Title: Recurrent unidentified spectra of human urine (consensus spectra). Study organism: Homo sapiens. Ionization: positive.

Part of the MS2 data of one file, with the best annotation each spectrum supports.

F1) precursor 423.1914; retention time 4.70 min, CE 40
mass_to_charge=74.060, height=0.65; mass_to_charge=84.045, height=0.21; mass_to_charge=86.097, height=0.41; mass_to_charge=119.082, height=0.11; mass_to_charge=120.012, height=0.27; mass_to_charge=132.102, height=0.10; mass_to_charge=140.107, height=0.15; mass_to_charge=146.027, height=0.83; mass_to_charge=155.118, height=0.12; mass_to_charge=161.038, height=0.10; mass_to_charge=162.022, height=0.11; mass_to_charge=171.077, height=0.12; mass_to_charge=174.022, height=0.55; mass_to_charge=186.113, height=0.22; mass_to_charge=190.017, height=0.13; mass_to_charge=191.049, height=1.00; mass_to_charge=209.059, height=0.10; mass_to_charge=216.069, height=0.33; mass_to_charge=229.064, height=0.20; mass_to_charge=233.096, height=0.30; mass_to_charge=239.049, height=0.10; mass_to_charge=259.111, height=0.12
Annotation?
Likely formula C16H30N4O7S ([M+H]+, ion C16H31N4O7S+).
Peak formulas, by exact mass: 74.060 = C3H8NO+ | 84.045 = C4H6NO+ | 86.097 = C5H12N+ | 119.082 = C4H11N2O2+ | 120.012 = C3H6NO2S+ | 132.102 = C6H14NO2+ | 140.107 = C8H14NO+ | 146.027 = C5H8NO2S+ | 155.118 = C8H15N2O+ | 162.022 = C5H8NO3S+ | 171.077 = C7H11N2O3+ | 174.022 = C6H8NO3S+ | 186.113 = C9H16NO3+ | 190.017 = C6H8NO4S+ | 216.069 = C9H14NO3S+ | 229.064 = C9H13N2O3S+ (loss of C7H18N2O4) | 233.096 = C9H17N2O3S+ (loss of C7H14N2O4) | 259.111 = C11H19N2O3S+ (loss of C5H12N2O4)

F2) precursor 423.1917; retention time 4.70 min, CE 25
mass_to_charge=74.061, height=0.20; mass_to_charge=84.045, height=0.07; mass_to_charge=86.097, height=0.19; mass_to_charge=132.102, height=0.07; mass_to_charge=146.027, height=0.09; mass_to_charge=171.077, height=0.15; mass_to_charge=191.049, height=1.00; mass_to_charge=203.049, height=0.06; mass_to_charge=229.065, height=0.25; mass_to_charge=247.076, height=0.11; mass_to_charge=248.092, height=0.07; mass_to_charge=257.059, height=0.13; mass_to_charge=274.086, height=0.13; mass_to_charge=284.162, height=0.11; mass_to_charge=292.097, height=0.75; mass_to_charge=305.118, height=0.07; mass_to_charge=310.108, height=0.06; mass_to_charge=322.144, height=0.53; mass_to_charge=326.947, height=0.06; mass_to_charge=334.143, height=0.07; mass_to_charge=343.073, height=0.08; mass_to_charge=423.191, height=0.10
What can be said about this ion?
Likely formula C16H30N4O7S ([M+H]+, ion C16H31N4O7S+).
Peak formulas, by exact mass: 74.061 = C3H8NO+ | 84.045 = C4H6NO+ | 86.097 = C5H12N+ | 132.102 = C6H14NO2+ | 146.027 = C5H8NO2S+ | 171.077 = C7H11N2O3+ | 229.065 = C9H13N2O3S+ (loss of C7H18N2O4) | 247.076 = C9H15N2O4S+ (loss of C7H16N2O3) | 248.092 = C13H14NO4+ (loss of C3H17N3O3S) | 274.086 = C10H16N3O4S+ (loss of C6H15NO3) | 284.162 = C13H22N3O4+ (loss of C3H9NO3S) | 292.097 = C10H18N3O5S+ (loss of C6H13NO2) | 310.108 = C10H20N3O6S+ (loss of C6H11NO) | 322.144 = C12H24N3O5S+ (loss of C4H7NO2) | 334.143 = C13H24N3O5S+ (loss of C3H7NO2) | 423.191 = C16H31N4O7S+ precursor

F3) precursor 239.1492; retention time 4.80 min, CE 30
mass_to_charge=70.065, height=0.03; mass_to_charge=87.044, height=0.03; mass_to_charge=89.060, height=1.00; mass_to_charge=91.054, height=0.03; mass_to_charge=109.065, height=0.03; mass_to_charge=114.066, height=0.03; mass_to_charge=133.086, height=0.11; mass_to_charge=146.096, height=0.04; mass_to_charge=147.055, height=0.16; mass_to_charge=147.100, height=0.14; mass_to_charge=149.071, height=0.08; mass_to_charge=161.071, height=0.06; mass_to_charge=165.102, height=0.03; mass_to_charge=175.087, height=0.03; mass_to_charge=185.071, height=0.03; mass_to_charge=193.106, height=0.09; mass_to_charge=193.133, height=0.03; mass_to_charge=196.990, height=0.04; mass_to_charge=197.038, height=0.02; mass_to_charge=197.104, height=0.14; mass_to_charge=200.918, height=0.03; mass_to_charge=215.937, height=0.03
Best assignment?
Likely formula C10H22O6 ([M+H]+, ion C10H23O6+).
Structure candidates for C10H22O6 [M+H]+, most likely first: pentaethylene glycol, OCCOCCOCCOCCOCCO: 0.43 | not listed: 0.57
Peak formulas, by exact mass: 89.060 = C4H9O2+ (loss of C6H14O4) | 133.086 = C6H13O3+ (loss of C4H10O3)

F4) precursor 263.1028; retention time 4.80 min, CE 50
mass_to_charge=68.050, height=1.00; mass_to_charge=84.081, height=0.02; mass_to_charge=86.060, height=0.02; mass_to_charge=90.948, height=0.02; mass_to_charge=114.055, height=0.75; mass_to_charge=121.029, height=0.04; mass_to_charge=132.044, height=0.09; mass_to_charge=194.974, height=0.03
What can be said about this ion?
Likely formula C13H14N2O4 ([M+H]+, ion C13H15N2O4+).
Peak formulas, by exact mass: 68.050 = C4H6N+ (loss of C9H9NO4) | 114.055 = C5H8NO2+ (loss of C8H7NO2) | 132.044 = C8H6NO+ (loss of C5H9NO3)

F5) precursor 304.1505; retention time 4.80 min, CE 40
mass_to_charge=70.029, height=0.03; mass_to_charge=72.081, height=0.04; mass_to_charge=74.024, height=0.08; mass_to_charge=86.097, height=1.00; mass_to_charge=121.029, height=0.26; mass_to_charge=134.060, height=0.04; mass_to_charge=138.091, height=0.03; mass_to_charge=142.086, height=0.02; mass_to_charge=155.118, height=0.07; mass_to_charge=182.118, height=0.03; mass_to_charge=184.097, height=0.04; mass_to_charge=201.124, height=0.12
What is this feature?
Likely formula C12H21N3O6 ([M+H]+, ion C12H22N3O6+).
Peak formulas, by exact mass: 72.081 = C4H10N+ | 74.024 = C2H4NO2+ | 86.097 = C5H12N+ | 121.029 = C7H5O2+ (loss of C5H17N3O4) | 134.060 = C8H8NO+ (loss of C4H14N2O5) | 155.118 = C8H15N2O+ (loss of C4H7NO5) | 184.097 = C9H14NO3+ (loss of C3H8N2O3) | 201.124 = C9H17N2O3+ (loss of C3H5NO3)
